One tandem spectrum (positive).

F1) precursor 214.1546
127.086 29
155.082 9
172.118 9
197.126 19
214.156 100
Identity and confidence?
The ion is C10H20N3O2+. (p = 0.98). It comes off at 16.6 min.
Peaks:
214.156: C10H20N3O2+ (precursor)
155.082: C7H11N2O2+ loss of C3H9N
127.086: C6H11N2O+ loss of C4H9NO

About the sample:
Species: Homo sapiens
Preparation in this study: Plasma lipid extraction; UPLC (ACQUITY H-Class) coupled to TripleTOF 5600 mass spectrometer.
Study design: Plasma lipidomics of women with cervical intraepithelial neoplasia grades 1 and 2/3, cervical cancer, and healthy controls. The study asks how plasma lipids change along progression from normal to precancer to cancer.
Sample: clinical group: cervical intraepithelial neoplasia grade 2/3; material: plasma
Project: Comparable plasma lipid changes in patients with high-grade cervical intraepithelial neoplasia and patients with cervical cancer
Repository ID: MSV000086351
